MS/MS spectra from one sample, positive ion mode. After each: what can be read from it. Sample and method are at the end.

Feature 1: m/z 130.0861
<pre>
130.086 / 100 [C6H12NO2+ (precursor)]
112.076 / 16 [C6H10NO+ (H2O lost)]
111.008 / 4
86.096 / 6 [C5H12N+ (CO2 lost)]
75.029 / 5
</pre>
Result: Likely formula C6H11NO2 ([M+H]+, ion C6H12NO2+). (p = 0.91). Eluted at 7.3 min.
Candidates for C6H11NO2 [M+H]+, with the chance of each: 1-Piperidine carboxylic acid, O=C(O)N1CCCCC1 (0.04) | Isonipecotic acid, O=C(O)C1CCNCC1 (0.03) | 3-imino-4-methylpentanoic acid, CC(C)C(=N)CC(=O)O (0.03) | not listed (0.90)

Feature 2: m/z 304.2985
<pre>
304.298 / 100 [C21H38N+ (precursor)]
302.304 / 3
280.072 / 3
265.011 / 2
264.965 / 2
249.100 / 2
245.129 / 2
238.938 / 2
235.972 / 2
212.236 / 17 [C14H30N+ (C7H8 lost)]
195.071 / 2
95.087 / 2
91.055 / 14 [C7H7+]
85.104 / 2
</pre>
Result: Ion formula C21H38N+; adduct and structure open. (p = 0.95). Eluted at 7.3 min.

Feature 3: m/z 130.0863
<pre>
130.086 / 100 [C6H12NO2+ (precursor)]
115.957 / 4
112.077 / 7 [C6H10NO+ (H2O lost)]
102.092 / 4 [C5H12NO+ (CO lost)]
84.082 / 9 [C5H10N+ (CH2O2 lost)]
</pre>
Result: Likely formula C6H11NO2 ([M+H]+, ion C6H12NO2+). (p = 0.98). Eluted at 7.4 min.
Candidates for C6H11NO2 [M+H]+, with the chance of each: Nipecotic acid, O=C(O)C1CCCNC1 (0.30) | not listed (0.70)

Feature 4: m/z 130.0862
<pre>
130.086 / 100 [C6H12NO2+ (precursor)]
113.945 / 3
113.061 / 3
112.073 / 6
86.098 / 14 [C5H12N+ (CO2 lost)]
</pre>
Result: Likely formula C6H11NO2 ([M+H]+, ion C6H12NO2+). (p = 0.91). Eluted at 8.0 min.

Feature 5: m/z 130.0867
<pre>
130.087 / 100 [C6H12NO2+ (precursor)]
119.012 / 9
112.066 / 4
102.093 / 5
88.039 / 6 [C3H6NO2+ (C3H6 lost)]
86.096 / 6 [C5H12N+ (CO2 lost)]
84.082 / 13 [C5H10N+ (CH2O2 lost)]
</pre>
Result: Ion formula C6H12NO2+; adduct and structure open. (p = 0.97). Eluted at 8.1 min.
Candidates for C6H11NO2 [M+H]+, with the chance of each: 3-amino-3,5-dimethyloxolan-2-one, CC1CC(C)(N)C(=O)O1 (0.08) | 3-(2-methylpropyl)oxazetidin-4-one, CC(C)CC1NOC1=O (0.05) | 2-(propylamino)prop-2-enoic acid, C=C(NCCC)C(=O)O (0.04) | not listed (0.83)

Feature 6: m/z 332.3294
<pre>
332.329 / 100 [C23H42N+ (precursor)]
329.206 / 3
323.156 / 3
293.007 / 3
289.045 / 2
273.139 / 3
240.267 / 31 [C16H34N+ (C7H8 lost)]
239.237 / 2
228.126 / 3
223.120 / 3
142.938 / 3
129.098 / 3
109.063 / 3
91.055 / 7 [C7H7+]
</pre>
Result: Benzyl-dimethyl-tetradecylammonium, CCCCCCCCCCCCCC[N+](C)(C)Cc1ccccc1 or a close isomer (C23H42N, [M]+). (p = 0.96). Eluted at 8.3 min.
Candidates, with the chance of each: Benzyl-dimethyl-tetradecylammonium, CCCCCCCCCCCCCC[N+](C)(C)Cc1ccccc1 as [M]+ (0.44) | N-benzylhexadecan-1-amine, CCCCCCCCCCCCCCCCNCc1ccccc1 as [M+H]+ (0.05) | Piptamine(antibiotic), CCCCCCCCCCCCCCCN(C)Cc1ccccc1 as [M+H]+ (0.05) | not listed (0.46)

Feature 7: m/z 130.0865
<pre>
130.086 / 100 [C6H12NO2+ (precursor)]
119.017 / 5
113.061 / 7 [C6H9O2+ (NH3 lost)]
112.077 / 22 [C6H10NO+ (H2O lost)]
86.097 / 8 [C5H12N+ (CO2 lost)]
84.078 / 11
75.038 / 7
</pre>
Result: Likely formula C6H11NO2 ([M+H]+, ion C6H12NO2+). (p = 0.96). Eluted at 8.4 min.
Candidates for C6H11NO2 [M+H]+, with the chance of each: Nipecotic acid, O=C(O)C1CCCNC1 (0.39) | 5-amino-3-methyloxan-2-one, CC1CC(N)COC1=O (0.03) | not listed (0.58)

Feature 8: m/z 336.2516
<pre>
336.252 / 100 [C20H34NO3+ (precursor)]
333.183 / 2
319.279 / 2
311.137 / 2
292.944 / 2
224.128 / 34 [C12H18NO3+]
195.090 / 5
194.079 / 7 [C10H12NO3+]
192.978 / 2
192.814 / 2
170.973 / 2
163.826 / 2
152.105 / 3
150.093 / 3
</pre>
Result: Ion formula C20H34NO3+; adduct and structure open. (p = 0.98). Eluted at 9.6 min.

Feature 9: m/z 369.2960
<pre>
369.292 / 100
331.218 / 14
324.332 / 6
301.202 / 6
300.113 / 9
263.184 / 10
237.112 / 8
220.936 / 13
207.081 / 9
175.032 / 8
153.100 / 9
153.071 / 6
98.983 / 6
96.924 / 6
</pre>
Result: No annotation. Eluted at 9.9 min.

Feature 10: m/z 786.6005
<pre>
786.601 / 46 [C44H85NO8P+ (precursor)]
718.147 / 3
652.074 / 3
605.557 / 4 [C36H78O4P+]
349.919 / 3
299.191 / 3
284.951 / 3
238.015 / 3
215.112 / 3
185.077 / 3
184.072 / 100 [C5H15NO4P+]
140.070 / 4
86.101 / 4
82.946 / 3
</pre>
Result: [M+H]+ of PC 36:2, C44H84NO8P (rule-based lipid annotation). Eluted at 10.3 min.

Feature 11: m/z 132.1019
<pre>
132.101 / 76 [C6H14NO2+ (precursor)]
113.961 / 15
111.018 / 10
109.015 / 9
107.018 / 14
106.019 / 8
98.009 / 5
92.902 / 5
88.009 / 12
86.098 / 100 [C5H12N+ (CH2O2 lost)]
</pre>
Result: Likely formula C6H13NO2 ([M+H]+, ion C6H14NO2+). (p = 0.98). Eluted at 10.4 min.
Candidates for C6H13NO2 [M+H]+, with the chance of each: Isoleucine, CCC(C)C(N)C(=O)O (0.13) | Leucine, CC(C)CC(N)C(=O)O (0.05) | not listed (0.82)

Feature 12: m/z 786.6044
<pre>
786.593 / 59 [C44H85NO8P+ (precursor)]
783.607 / 4
783.023 / 3
557.416 / 3
529.153 / 4
389.162 / 3
387.246 / 3
311.031 / 3
223.110 / 3
186.080 / 3
185.075 / 8
185.045 / 3
184.072 / 100 [C5H15NO4P+]
184.038 / 4
</pre>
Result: Level 3: PC 36:2 | C44H84NO8P | [M+H]+. Eluted at 10.5 min.

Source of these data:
Instrument: maXis
Run type: blank
Project: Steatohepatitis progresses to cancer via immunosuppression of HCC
